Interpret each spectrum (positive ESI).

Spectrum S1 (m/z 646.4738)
peakList = [(57.071, 5, "C4H9+"), (71.086, 22, "C5H11+"), (73.065, 7, "C4H9O+"), (85.102, 19, "C6H13+"), (87.045, 7, "C4H7O2+"), (89.060, 100, "C4H9O2+"), (117.091, 10, "C6H13O2+"), (127.148, 5, "C9H19+"), (131.070, 4, "C6H11O3+"), (133.086, 71, "C6H13O3+"), (171.174, 5), (177.112, 24, "C8H17O4+"), (215.200, 8, "C13H27O2+"), (259.227, 4), (327.231, 6), (328.235, 9)]
Annotation: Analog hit: Polidocanol | CCCCCCCCCCCCOCCOCCOCCOCCOCCOCCOCCOCCOCCO | [M+NH4]+ | delta +46.0055 | +CH2O2. (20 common, 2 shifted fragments) Formula C31H64O12, [M+NH4]+. The link is tentative. Retention time: 2588 s.

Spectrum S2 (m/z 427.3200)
peakList = [(81.070, 5, "C6H9+"), (95.086, 5, "C7H11+"), (107.086, 4, "C8H11+"), (111.081, 18, "C7H11O+"), (113.096, 6, "C7H13O+"), (123.117, 5, "C9H15+"), (131.086, 9, "C10H11+"), (133.101, 9, "C10H13+"), (147.117, 28, "C11H15+"), (149.132, 14, "C11H17+"), (161.132, 16, "C12H17+"), (163.148, 9, "C12H19+"), (165.127, 100, "C11H17O+"), (173.132, 10, "C13H17+"), (179.143, 7, "C12H19O+"), (191.143, 15, "C13H19O+"), (203.143, 5, "C14H19O+"), (217.159, 14, "C15H21O+"), (231.174, 9, "C16H23O+"), (241.159, 6, "C17H21O+"), (243.174, 11, "C17H23O+"), (257.190, 7, "C18H25O+"), (267.174, 8, "C19H23O+"), (285.185, 9, "C19H25O2+"), (329.175, 5), (391.299, 22, "C28H39O+"), (409.310, 13, "C28H41O2+")]
Annotation: The ion is C28H43O3+. Retention time: 2551 s.

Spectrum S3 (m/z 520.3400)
peakList = [(86.097, 4, "C5H12N+"), (104.107, 82, "C5H14NO+"), (184.073, 100, "C5H15NO4P+"), (502.329, 13, "C26H49NO6P+"), (520.339, 22, "C26H51NO7P+ (precursor)")]
Annotation: lysophosphatidylcholine; LPC 18:2; C26H50NO7P; [M+H]+. Retention time: 2611 s.

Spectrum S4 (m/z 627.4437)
peakList = [(72.081, 26, "C4H10N+"), (86.097, 18, "C5H12N+"), (161.092, 10, "C6H13N2O3+"), (185.128, 18, "C9H17N2O2+"), (213.160, 9, "C11H21N2O2+"), (238.180, 9, "C14H24NO2+"), (256.190, 9), (274.176, 13), (283.227, 8), (284.197, 7), (309.254, 13, "C18H33N2O2+"), (337.248, 100, "C17H31N5O2+•"), (338.251, 4), (355.259, 28), (398.265, 5), (408.286, 4), (422.337, 6), (426.296, 7), (450.332, 56), (468.343, 28), (469.340, 5, "C24H45N4O5+"), (497.333, 8, "C25H45N4O6+"), (521.370, 15, "C28H49N4O5+"), (539.380, 21, "C28H51N4O6+"), (565.395, 6), (582.422, 10, "C30H56N5O6+"), (610.417, 12, "C31H56N5O7+")]
Annotation: Ion C31H59N6O7+, likely [M+NH4]+ of C31H55N5O7; structure open. Likely class: Peptidomimetics. Retention time: 2607 s.

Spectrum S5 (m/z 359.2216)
peakList = [(121.101, 9, "C9H13+"), (137.060, 11, "C8H9O2+"), (159.117, 8, "C12H15+"), (161.132, 8, "C12H17+"), (173.133, 15, "C13H17+"), (175.148, 64, "C13H19+"), (209.132, 14, "C16H17+"), (211.148, 16, "C16H19+"), (213.164, 17, "C16H21+"), (239.179, 35, "C18H23+"), (267.174, 22, "C19H23O+"), (267.211, 14, "C20H27+"), (277.195, 13, "C21H25+"), (279.211, 8, "C21H27+"), (281.190, 8, "C20H25O+"), (285.185, 31, "C19H25O2+"), (285.221, 25), (295.206, 53, "C21H27O+"), (297.221, 19, "C21H29O+"), (299.201, 17, "C20H27O2+"), (309.185, 28, "C21H25O2+"), (313.216, 97, "C21H29O2+"), (314.220, 8), (315.232, 100, "C21H31O2+"), (323.200, 11, "C22H27O2+"), (327.195, 11, "C21H27O3+"), (341.211, 39, "C22H29O3+"), (359.221, 23, "C22H31O4+ (precursor)")]
Annotation: The ion is C22H31O4+. Retention time: 2547 s.

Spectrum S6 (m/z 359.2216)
peakList = [(121.065, 9, "C8H9O+"), (121.101, 8, "C9H13+"), (137.060, 10, "C8H9O2+"), (159.117, 7, "C12H15+"), (161.132, 10, "C12H17+"), (173.132, 15, "C13H17+"), (175.148, 72, "C13H19+"), (209.132, 9, "C16H17+"), (211.148, 12, "C16H19+"), (213.164, 21, "C16H21+"), (237.164, 8, "C18H21+"), (239.179, 30, "C18H23+"), (267.174, 10, "C19H23O+"), (267.211, 16, "C20H27+"), (277.195, 16, "C21H25+"), (279.211, 8, "C21H27+"), (285.185, 15, "C19H25O2+"), (285.221, 27, "C20H29O+"), (295.206, 60, "C21H27O+"), (297.221, 21, "C21H29O+"), (299.200, 9, "C20H27O2+"), (309.185, 11, "C21H25O2+"), (313.216, 97, "C21H29O2+"), (314.219, 10), (315.232, 100, "C21H31O2+"), (323.201, 8, "C22H27O2+"), (341.211, 25, "C22H29O3+"), (359.221, 22, "C22H31O4+ (precursor)")]
Annotation: The ion is C22H31O4+. Retention time: 2579 s.

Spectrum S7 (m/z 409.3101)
peakList = [(81.071, 7, "C6H9+"), (93.070, 14, "C7H9+"), (107.086, 13, "C8H11+"), (109.101, 6, "C8H13+"), (111.081, 19, "C7H11O+"), (121.101, 8, "C9H13+"), (123.117, 6, "C9H15+"), (131.086, 6, "C10H11+"), (133.101, 12, "C10H13+"), (135.081, 10, "C9H11O+"), (147.117, 46, "C11H15+"), (149.132, 100, "C11H17+"), (161.132, 23, "C12H17+"), (163.148, 32, "C12H19+"), (173.133, 17, "C13H17+"), (179.143, 10, "C12H19O+"), (191.143, 46, "C13H19O+"), (217.159, 37, "C15H21O+"), (241.159, 11, "C17H21O+"), (243.174, 14, "C17H23O+"), (255.174, 7, "C18H23O+"), (257.190, 7, "C18H25O+"), (267.174, 12, "C19H23O+"), (273.185, 10, "C18H25O2+"), (281.190, 7, "C20H25O+"), (285.185, 9, "C19H25O2+"), (391.299, 23, "C28H39O+"), (409.310, 17, "C28H41O2+ (precursor)")]
Annotation: The ion is C28H41O2+. Retention time: 2550 s.

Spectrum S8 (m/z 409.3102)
peakList = [(93.070, 14, "C7H9+"), (107.086, 14, "C8H11+"), (111.081, 17, "C7H11O+"), (119.086, 7, "C9H11+"), (121.101, 8, "C9H13+"), (123.117, 6, "C9H15+"), (133.101, 12, "C10H13+"), (135.081, 10, "C9H11O+"), (147.117, 48, "C11H15+"), (149.133, 100, "C11H17+"), (161.132, 23, "C12H17+"), (163.148, 30, "C12H19+"), (173.133, 17, "C13H17+"), (175.148, 6, "C13H19+"), (179.143, 9, "C12H19O+"), (191.143, 48, "C13H19O+"), (203.143, 7, "C14H19O+"), (217.159, 37, "C15H21O+"), (241.159, 11, "C17H21O+"), (243.174, 16, "C17H23O+"), (255.174, 7, "C18H23O+"), (257.190, 7, "C18H25O+"), (267.174, 12, "C19H23O+"), (273.185, 10, "C18H25O2+"), (281.190, 7, "C20H25O+"), (285.185, 11, "C19H25O2+"), (391.299, 26, "C28H39O+"), (409.310, 21, "C28H41O2+ (precursor)")]
Annotation: The ion is C28H41O2+. Retention time: 2566 s.

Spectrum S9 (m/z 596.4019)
peakList = [(72.081, 66, "C4H10N+"), (86.097, 43, "C5H12N+"), (161.092, 20, "C6H13N2O3+"), (185.128, 26, "C9H17N2O2+"), (185.165, 7, "C10H21N2O+"), (213.160, 14, "C11H21N2O2+"), (224.164, 14, "C13H22NO2+"), (242.175, 11, "C13H24NO3+"), (274.176, 11, "C12H24N3O4+"), (284.197, 8, "C14H26N3O3+"), (295.238, 16, "C17H31N2O2+"), (323.233, 100), (337.248, 7), (341.243, 64), (384.249, 10), (384.285, 12), (412.281, 16, "C21H38N3O5+"), (426.296, 7, "C22H40N3O5+"), (436.317, 33, "C24H42N3O4+"), (438.296, 8, "C23H40N3O5+"), (452.312, 8, "C24H42N3O5+"), (454.327, 45, "C24H44N3O5+"), (455.324, 11, "C23H43N4O5+"), (483.318, 9, "C24H43N4O6+"), (497.370, 10, "C26H49N4O5+"), (525.364, 18, "C27H49N4O6+"), (551.380, 8, "C29H51N4O6+"), (568.406, 9)]
Annotation: Ion C30H54N5O7+, likely [M+H]+ of C30H53N5O7; structure open. Likely class: Peptidomimetics. Retention time: 2591 s.

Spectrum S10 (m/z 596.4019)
peakList = [(72.081, 69, "C4H10N+"), (86.097, 41, "C5H12N+"), (161.092, 20, "C6H13N2O3+"), (185.128, 23, "C9H17N2O2+"), (185.165, 7, "C10H21N2O+"), (213.160, 16, "C11H21N2O2+"), (224.164, 14, "C13H22NO2+"), (229.154, 7, "C11H21N2O3+"), (242.175, 12, "C13H24NO3+"), (274.176, 8), (284.197, 9, "C14H26N3O3+"), (295.238, 14), (313.212, 7), (323.233, 100), (341.243, 60), (384.249, 9), (384.285, 11, "C20H38N3O4+"), (412.280, 16, "C21H38N3O5+"), (436.317, 31, "C24H42N3O4+"), (438.296, 7, "C23H40N3O5+"), (452.311, 7), (454.327, 40, "C24H44N3O5+"), (455.323, 11, "C23H43N4O5+"), (483.318, 8, "C24H43N4O6+"), (507.354, 8, "C27H47N4O5+"), (525.365, 15, "C27H49N4O6+"), (551.380, 9, "C29H51N4O6+"), (568.406, 10, "C29H54N5O6+")]
Annotation: Ion C30H54N5O7+, likely [M+H]+ of C30H53N5O7; structure open. Likely class: Peptidomimetics. Retention time: 2559 s.

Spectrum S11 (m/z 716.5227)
peakList = [(59.050, 16, "C3H7O+"), (81.070, 6, "C6H9+"), (89.060, 4), (95.086, 7, "C7H11+"), (109.101, 5, "C8H13+"), (117.091, 10, "C6H13O2+"), (239.237, 5, "C16H31O+"), (263.237, 5, "C18H31O+"), (283.227, 5, "C17H31O3+"), (284.230, 5), (329.211, 5), (575.503, 100, "C37H67O4+"), (576.506, 9)]
Annotation: Level 3: PE 34:2 | C39H74NO8P | [M+H]+. Retention time: 2569 s.

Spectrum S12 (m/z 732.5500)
peakList = [(57.034, 5, "C3H5O+"), (59.050, 100, "C3H7O+"), (89.060, 5, "C4H9O2+ (*COC(C)CO)"), (115.076, 9, "C6H11O2+"), (117.091, 83, "C6H13O2+"), (133.086, 6, "C6H13O3+"), (175.133, 30, "C9H19O3+"), (184.073, 27, "C9H12O4+•"), (233.175, 8, "C12H25O4+"), (325.273, 7, "C20H37O3+"), (326.277, 6), (327.232, 7, "C22H31O2+")]
Annotation: PPG (12), CC(O)COC(C)COC(C)COC(C)COC(C)COC(C)COC(C)COC(C)COC(C)COC(C)COC(C)COC(C)CO; C36H74O13, [M+NH4]+. No standard was run. Likely class: Organooxygen compounds. Retention time: 2551 s.
Candidates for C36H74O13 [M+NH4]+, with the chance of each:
- PPG (12), CC(O)COC(C)COC(C)COC(C)COC(C)COC(C)COC(C)COC(C)COC(C)COC(C)COC(C)COC(C)CO (92%)
- something else (8%)

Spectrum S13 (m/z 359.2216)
peakList = [(109.102, 5, "C8H13+"), (121.065, 8, "C8H9O+"), (121.101, 8, "C9H13+"), (135.117, 6, "C10H15+"), (137.060, 11, "C8H9O2+"), (161.132, 9, "C12H17+"), (163.148, 5, "C12H19+"), (173.133, 11, "C13H17+"), (175.148, 65, "C13H19+"), (191.107, 6, "C12H15O2+"), (211.148, 9, "C16H19+"), (213.164, 18, "C16H21+"), (237.164, 7, "C18H21+"), (239.179, 19, "C18H23+"), (267.211, 14, "C20H27+"), (277.195, 15, "C21H25+"), (279.211, 7, "C21H27+"), (285.185, 7, "C19H25O2+"), (285.221, 25, "C20H29O+"), (295.206, 55, "C21H27O+"), (297.221, 18, "C21H29O+"), (313.216, 89, "C21H29O2+"), (314.219, 9), (315.232, 100, "C21H31O2+"), (316.235, 7), (323.200, 6, "C22H27O2+"), (341.211, 14, "C22H29O3+"), (359.221, 15, "C22H31O4+ (precursor)")]
Annotation: The ion is C22H31O4+. Retention time: 2563 s.

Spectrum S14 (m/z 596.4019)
peakList = [(72.081, 76, "C4H10N+"), (86.097, 45, "C5H12N+"), (161.092, 20, "C6H13N2O3+"), (185.128, 26, "C9H17N2O2+"), (185.165, 8, "C10H21N2O+"), (213.160, 14, "C11H21N2O2+"), (224.164, 17, "C13H22NO2+"), (242.175, 14, "C13H24NO3+"), (274.176, 11, "C12H24N3O4+"), (284.197, 8, "C14H26N3O3+"), (295.238, 17, "C17H31N2O2+"), (313.212, 8), (323.233, 100), (324.236, 7), (341.243, 63), (384.249, 10, "C19H34N3O5+"), (384.286, 11, "C20H38N3O4+"), (412.280, 17, "C21H38N3O5+"), (436.317, 33, "C24H42N3O4+"), (438.296, 8, "C23H40N3O5+"), (452.312, 9, "C24H42N3O5+"), (454.327, 43, "C24H44N3O5+"), (455.324, 12, "C23H43N4O5+"), (483.317, 9, "C24H43N4O6+"), (497.370, 7, "C26H49N4O5+"), (525.365, 15, "C27H49N4O6+"), (551.380, 10, "C29H51N4O6+"), (568.407, 9, "C29H54N5O6+")]
Annotation: Ion C30H54N5O7+, likely [M+H]+ of C30H53N5O7; structure open. Likely class: Peptidomimetics. Retention time: 2575 s.

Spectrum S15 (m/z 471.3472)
peakList = [(201.164, 4, "C15H21+"), (271.169, 18, "C18H23O2+"), (285.185, 5, "C19H25O2+"), (299.258, 41, "C18H35O3+"), (435.326, 14, "C30H43O2+"), (453.336, 100, "C30H45O3+"), (454.340, 6)]
Annotation: The ion is C30H47O4+. Retention time: 2548 s.

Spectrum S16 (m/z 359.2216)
peakList = [(121.101, 9, "C9H13+"), (137.060, 10, "C8H9O2+"), (163.075, 12, "C10H11O2+"), (170.154, 11), (171.157, 9), (173.133, 19, "C13H17+"), (175.148, 66, "C13H19+"), (209.132, 14, "C16H17+"), (211.148, 16, "C16H19+"), (213.164, 18, "C16H21+"), (239.179, 36, "C18H23+"), (267.174, 25, "C19H23O+"), (267.211, 16, "C20H27+"), (277.195, 15, "C21H25+"), (285.185, 36, "C19H25O2+"), (285.221, 27), (295.206, 61, "C21H27O+"), (297.221, 20, "C21H29O+"), (299.201, 23, "C20H27O2+"), (309.185, 22, "C21H25O2+"), (313.216, 100, "C21H29O2+"), (314.220, 10), (315.232, 94, "C21H31O2+"), (323.201, 9, "C22H27O2+"), (327.195, 10, "C21H27O3+"), (341.065, 8), (341.211, 38, "C22H29O3+"), (359.222, 30, "C22H31O4+ (precursor)")]
Annotation: The ion is C22H31O4+. Retention time: 2595 s.

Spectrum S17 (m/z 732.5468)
peakList = [(57.034, 4, "C3H5O+"), (59.050, 100, "C3H7O+"), (115.076, 10, "C6H11O2+"), (117.091, 80, "C6H13O2+"), (175.133, 28, "C9H19O3+"), (184.073, 15, "C9H12O4+•"), (233.175, 7, "C12H25O4+"), (327.232, 17, "C22H31O2+")]
Annotation: PPG (12), CC(O)COC(C)COC(C)COC(C)COC(C)COC(C)COC(C)COC(C)COC(C)COC(C)COC(C)COC(C)CO; C36H74O13, [M+NH4]+. No standard was run. Likely class: Organooxygen compounds. Retention time: 2567 s.
Candidates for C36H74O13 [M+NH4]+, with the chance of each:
- PPG (12), CC(O)COC(C)COC(C)COC(C)COC(C)COC(C)COC(C)COC(C)COC(C)COC(C)COC(C)COC(C)CO (93%)
- something else (7%)

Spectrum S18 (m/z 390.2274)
peakList = [(71.086, 7, "C5H11+"), (114.092, 8), (149.023, 42, "C8H5O3+"), (167.034, 8, "C8H7O4+"), (195.117, 8, "C15H15+"), (223.148, 13, "C17H19+"), (225.164, 9, "C17H21+"), (235.148, 35), (239.143, 14, "C17H19O+"), (251.143, 8), (253.122, 15), (253.158, 65, "C18H21O+"), (263.143, 6, "C19H19O+"), (277.159, 7, "C20H21O+"), (281.153, 70, "C19H21O2+"), (285.185, 65, "C19H25O2+"), (286.190, 6), (295.169, 100, "C20H23O2+"), (296.173, 6), (299.164, 5, "C19H23O3+"), (313.180, 54, "C20H25O3+"), (323.164, 19, "C21H23O3+"), (327.195, 31, "C21H27O3+"), (337.179, 7), (341.174, 12, "C21H25O4+"), (345.206, 64, "C21H29O4+"), (355.190, 32, "C22H27O4+"), (373.202, 9, "C22H29O5+")]
Annotation: The ion is C22H32NO5+. Likely class: Prenol lipids. Retention time: 2617 s.

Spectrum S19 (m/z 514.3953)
peakList = [(57.071, 5, "C4H9+"), (71.086, 23, "C5H11+"), (73.066, 4, "C4H9O+"), (85.102, 19, "C6H13+"), (87.045, 5, "C4H7O2+"), (89.060, 100, "C4H9O2+"), (117.091, 8, "C6H13O2+"), (127.148, 6, "C9H19+"), (133.086, 76, "C6H13O3+"), (171.174, 6, "C11H23O+"), (177.112, 26, "C8H17O4+"), (215.201, 12, "C13H27O2+"), (259.227, 5, "C15H31O3+"), (371.227, 6, "C16H35O9+"), (497.368, 5, "C25H53O9+")]
Annotation: Ion C25H56NO9+, likely [M+NH4]+ of C25H52O9; structure open. Likely class: Organooxygen compounds. Retention time: 2615 s.
Candidates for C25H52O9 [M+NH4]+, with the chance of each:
- CCCCCCCCCOCCOCCOCCOCCOCCOCCOCCOCCO (46%)
- CC(C)CCCCCCOCCOCCOCCOCCOCCOCCOCCOCCO (in silico) (3%)
- something else (51%)

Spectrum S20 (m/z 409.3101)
peakList = [(81.070, 9, "C6H9+"), (93.070, 15, "C7H9+"), (107.086, 14, "C8H11+"), (111.081, 27, "C7H11O+"), (119.086, 6, "C9H11+"), (121.101, 8, "C9H13+"), (123.117, 7, "C9H15+"), (133.101, 11, "C10H13+"), (135.080, 9, "C9H11O+"), (147.117, 44, "C11H15+"), (149.133, 100, "C11H17+"), (161.132, 22, "C12H17+"), (163.148, 31, "C12H19+"), (173.133, 16, "C13H17+"), (179.143, 9, "C12H19O+"), (191.143, 49, "C13H19O+"), (203.143, 7, "C14H19O+"), (217.159, 37, "C15H21O+"), (241.159, 11, "C17H21O+"), (243.174, 15, "C17H23O+"), (257.190, 7, "C18H25O+"), (267.174, 12, "C19H23O+"), (269.190, 7, "C19H25O+"), (273.185, 12, "C18H25O2+"), (281.190, 7, "C20H25O+"), (285.185, 11, "C19H25O2+"), (391.299, 46, "C28H39O+"), (409.310, 34, "C28H41O2+ (precursor)")]
Annotation: The ion is C28H41O2+. Retention time: 2583 s.

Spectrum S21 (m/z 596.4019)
peakList = [(72.081, 63, "C4H10N+"), (86.097, 40, "C5H12N+"), (161.092, 19, "C6H13N2O3+"), (185.128, 24, "C9H17N2O2+"), (213.160, 14, "C11H21N2O2+"), (224.164, 15, "C13H22NO2+"), (242.175, 13), (274.176, 10, "C12H24N3O4+"), (284.197, 7, "C14H26N3O3+"), (295.238, 15, "C17H31N2O2+"), (323.233, 100), (341.243, 65), (384.249, 9), (384.285, 10), (394.270, 7, "C21H36N3O4+"), (412.280, 14, "C21H38N3O5+"), (426.296, 8, "C22H40N3O5+"), (436.317, 33, "C24H42N3O4+"), (438.296, 8), (452.312, 7, "C24H42N3O5+"), (454.327, 42, "C24H44N3O5+"), (455.323, 9, "C23H43N4O5+"), (483.317, 8), (497.370, 8, "C26H49N4O5+"), (507.354, 7, "C27H47N4O5+"), (525.364, 14, "C27H49N4O6+"), (551.380, 9), (568.407, 11, "C29H54N5O6+")]
Annotation: Ion C30H54N5O7+, likely [M+H]+ of C30H53N5O7; structure open. Likely class: Peptidomimetics. Retention time: 2608 s.

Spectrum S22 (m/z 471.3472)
peakList = [(83.086, 5, "C6H11+"), (89.060, 7), (95.086, 9, "C7H11+"), (109.101, 17, "C8H13+"), (121.101, 6, "C9H13+"), (123.117, 7, "C9H15+"), (127.112, 14, "C8H15O+"), (133.101, 7, "C10H13+"), (135.117, 10, "C10H15+"), (147.117, 5, "C11H15+"), (151.112, 7, "C10H15O+"), (161.132, 5, "C12H17+"), (179.107, 43, "C11H15O2+"), (181.122, 64, "C11H17O2+"), (187.148, 5, "C14H19+"), (189.164, 8, "C14H21+"), (203.179, 7, "C15H23+"), (205.159, 13, "C14H21O+"), (231.138, 9, "C15H19O2+"), (233.154, 5, "C15H21O2+"), (291.232, 12, "C19H31O2+"), (299.258, 100, "C18H35O3+"), (300.261, 8), (415.010, 8), (435.326, 14, "C30H43O2+"), (453.336, 95, "C30H45O3+"), (454.339, 10), (471.349, 36, "C30H47O4+ (precursor)")]
Annotation: The ion is C30H47O4+. Retention time: 2580 s.

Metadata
Organism or sample type: Aspergillus nidulans
Instrument: Q Exactive
Preparation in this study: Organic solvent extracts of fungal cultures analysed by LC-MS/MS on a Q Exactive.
Genotype: wild type
Extract: organic solvent extract
Strain: FGSC A4
Project: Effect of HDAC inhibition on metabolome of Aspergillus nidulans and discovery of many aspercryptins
